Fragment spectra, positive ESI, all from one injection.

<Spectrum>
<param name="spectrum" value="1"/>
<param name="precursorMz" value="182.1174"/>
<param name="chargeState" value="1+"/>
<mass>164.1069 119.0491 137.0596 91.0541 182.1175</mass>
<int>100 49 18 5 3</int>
<assignment>"C10H14NO+ loss of H2O" "C8H7O+ loss of C2H9NO" "" "C7H7+ loss of C3H9NO2" "C10H16NO2+ (precursor)"</assignment>
</Spectrum>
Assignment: Tentative: Etilefrine (C10H15NO2, [M+H]+), CCNCC(O)c1cccc(O)c1, or a close isomer. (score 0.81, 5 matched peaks). RT = 0.9 min

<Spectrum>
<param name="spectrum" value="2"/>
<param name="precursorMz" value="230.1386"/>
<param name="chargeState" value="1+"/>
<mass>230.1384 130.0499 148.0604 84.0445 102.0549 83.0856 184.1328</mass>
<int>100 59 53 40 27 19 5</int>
<assignment>"C11H20NO4+ (precursor)" "C5H8NO3+ loss of C6H12O" "C5H10NO4+ loss of C6H10" "C4H6NO+ loss of C7H14O3" "C4H8NO2+ loss of C7H12O2" "C6H11+ loss of C5H9NO4" "C10H18NO2+ loss of CH2O2"</assignment>
</Spectrum>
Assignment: Level 2: C11H19NO4 | [M+H]+ | O=C(O)CCC(NC1CCCCC1)C(=O)O. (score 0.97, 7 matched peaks). RT = 2.0 min

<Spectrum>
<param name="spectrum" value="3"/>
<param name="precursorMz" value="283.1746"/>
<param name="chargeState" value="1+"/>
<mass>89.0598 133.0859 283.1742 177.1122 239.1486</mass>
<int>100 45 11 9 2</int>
<assignment>"C4H9O2+ loss of C8H18O5" "C6H13O3+ loss of C6H14O4" "C12H27O7+ (precursor)" "C8H17O4+ loss of C4H10O3" "C10H23O6+ loss of C2H4O"</assignment>
</Spectrum>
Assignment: [M+H]+, C12H26O7, C(CO)OCCOCCOCCOCCOCCO, Hexaethylene glycol [level 2]. RT = 2.9 min

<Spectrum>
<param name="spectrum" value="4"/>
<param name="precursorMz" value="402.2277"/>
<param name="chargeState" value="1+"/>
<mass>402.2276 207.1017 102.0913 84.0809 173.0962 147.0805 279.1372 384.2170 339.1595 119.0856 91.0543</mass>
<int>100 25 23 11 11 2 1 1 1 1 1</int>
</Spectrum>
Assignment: No annotation. RT = 7.4 min

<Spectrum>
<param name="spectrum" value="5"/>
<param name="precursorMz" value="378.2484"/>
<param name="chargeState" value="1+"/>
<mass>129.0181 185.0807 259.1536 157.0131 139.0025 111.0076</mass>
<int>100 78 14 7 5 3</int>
<assignment>"C5H5O4+" "C9H13O4+ loss of C9H23NO3" "C13H23O5+ loss of C5H13NO2" "C6H5O5+" "" "C5H3O3+"</assignment>
</Spectrum>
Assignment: Tributyl citrate, C18H32O7, [M+NH4]+, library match (level 2). SMILES CCCCOC(=O)CC(O)(CC(=O)OCCCC)C(=O)OCCCC. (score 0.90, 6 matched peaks). RT = 10.5 min

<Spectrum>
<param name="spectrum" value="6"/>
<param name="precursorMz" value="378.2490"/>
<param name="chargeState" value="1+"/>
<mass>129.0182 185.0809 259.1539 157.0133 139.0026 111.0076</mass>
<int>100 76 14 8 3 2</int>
<assignment>"C5H5O4+" "C9H13O4+ loss of C9H23NO3" "C13H23O5+ loss of C5H13NO2" "C6H5O5+" "" "C5H3O3+"</assignment>
</Spectrum>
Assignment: [M+NH4]+, C18H32O7, CCCCOC(=O)CC(O)(CC(=O)OCCCC)C(=O)OCCCC, Tributyl citrate [level 2]. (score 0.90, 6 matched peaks). RT = 10.6 min

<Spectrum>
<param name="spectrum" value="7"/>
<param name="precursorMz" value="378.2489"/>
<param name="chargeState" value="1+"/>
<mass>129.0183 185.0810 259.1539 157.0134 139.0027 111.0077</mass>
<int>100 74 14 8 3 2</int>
<assignment>"C5H5O4+" "C9H13O4+ loss of C9H23NO3" "C13H23O5+ loss of C5H13NO2" "C6H5O5+" "" "C5H3O3+"</assignment>
</Spectrum>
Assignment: [M+NH4]+, C18H32O7, O=C(OCCCC)C(O)(CC(=O)OCCCC)CC(=O)OCCCC, Tributyl citrate [level 2]. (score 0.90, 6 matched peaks). RT = 10.7 min

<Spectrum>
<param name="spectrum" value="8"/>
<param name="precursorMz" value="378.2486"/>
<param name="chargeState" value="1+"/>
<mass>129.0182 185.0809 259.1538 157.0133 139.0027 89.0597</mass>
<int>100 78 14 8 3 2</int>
<assignment>"C5H5O4+" "C9H13O4+ loss of C9H23NO3" "C13H23O5+ loss of C5H13NO2" "C6H5O5+" "" ""</assignment>
</Spectrum>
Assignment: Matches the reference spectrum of Tributyl citrate. Formula C18H32O7, ion [M+NH4]+, structure CCCCOC(=O)CC(O)(CC(=O)OCCCC)C(=O)OCCCC. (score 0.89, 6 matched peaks). RT = 10.9 min

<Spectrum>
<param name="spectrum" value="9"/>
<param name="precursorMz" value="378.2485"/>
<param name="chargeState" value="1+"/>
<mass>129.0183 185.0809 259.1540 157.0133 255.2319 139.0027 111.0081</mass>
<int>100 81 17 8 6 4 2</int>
<assignment>"C5H5O4+" "C9H13O4+ loss of C9H23NO3" "C13H23O5+ loss of C5H13NO2" "C6H5O5+" "" "" "C5H3O3+"</assignment>
</Spectrum>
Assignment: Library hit: Tributyl citrate; C18H32O7; [M+NH4]+; CCCCOC(=O)CC(O)(CC(=O)OCCCC)C(=O)OCCCC. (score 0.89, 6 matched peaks). RT = 11.0 min

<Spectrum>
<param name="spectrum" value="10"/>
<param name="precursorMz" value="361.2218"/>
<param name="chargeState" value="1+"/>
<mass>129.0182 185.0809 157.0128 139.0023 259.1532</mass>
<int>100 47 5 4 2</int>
<assignment>"C5H5O4+" "C9H13O4+ loss of C9H20O3" "C6H5O5+" "" ""</assignment>
</Spectrum>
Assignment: [M+H]+, C18H32O7, CCCCOC(=O)CC(O)(CC(=O)OCCCC)C(=O)OCCCC, Tributyl citrate [level 2]. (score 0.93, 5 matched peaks). RT = 11.4 min

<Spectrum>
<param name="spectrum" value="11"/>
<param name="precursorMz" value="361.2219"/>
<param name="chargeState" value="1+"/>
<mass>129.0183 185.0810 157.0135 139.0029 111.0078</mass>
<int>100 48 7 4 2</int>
<assignment>"C5H5O4+" "C9H13O4+ loss of C9H20O3" "C6H5O5+" "" "C5H3O3+"</assignment>
</Spectrum>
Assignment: Putatively Tributyl citrate (C18H32O7, [M+H]+): CCCCOC(=O)CC(O)(CC(=O)OCCCC)C(=O)OCCCC. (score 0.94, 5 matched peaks). RT = 11.6 min

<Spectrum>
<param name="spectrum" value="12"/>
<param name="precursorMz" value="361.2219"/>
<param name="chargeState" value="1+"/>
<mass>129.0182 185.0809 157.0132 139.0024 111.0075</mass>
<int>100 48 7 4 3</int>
<assignment>"C5H5O4+" "C9H13O4+ loss of C9H20O3" "C6H5O5+" "" "C5H3O3+"</assignment>
</Spectrum>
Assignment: [M+H]+ of Tributyl citrate (C18H32O7); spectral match. CCCCOC(=O)CC(O)(CC(=O)OCCCC)C(=O)OCCCC. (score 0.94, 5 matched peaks). RT = 12.0 min

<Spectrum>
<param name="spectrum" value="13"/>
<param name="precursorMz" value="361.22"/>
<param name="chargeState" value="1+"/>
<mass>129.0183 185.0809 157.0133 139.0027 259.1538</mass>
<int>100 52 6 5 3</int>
<assignment>"C5H5O4+" "C9H13O4+ loss of C9H20O3" "C6H5O5+" "" ""</assignment>
</Spectrum>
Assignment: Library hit: Tributyl citrate; C18H32O7; [M+H]+; CCCCOC(=O)CC(O)(CC(=O)OCCCC)C(=O)OCCCC. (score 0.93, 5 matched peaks). RT = 12.1 min

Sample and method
Source given for the study: environmental samples
MS platform: Q Exactive
Preparation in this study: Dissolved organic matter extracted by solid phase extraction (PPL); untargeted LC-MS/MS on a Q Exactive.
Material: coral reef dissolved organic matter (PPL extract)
Setting: coral reef incubation experiment
Extract: solid phase extraction PPL
Study: Coral reef DOM - REACTOME Hawaii 2017
Tags: Coral, Incubation, Marine DOM
Accession: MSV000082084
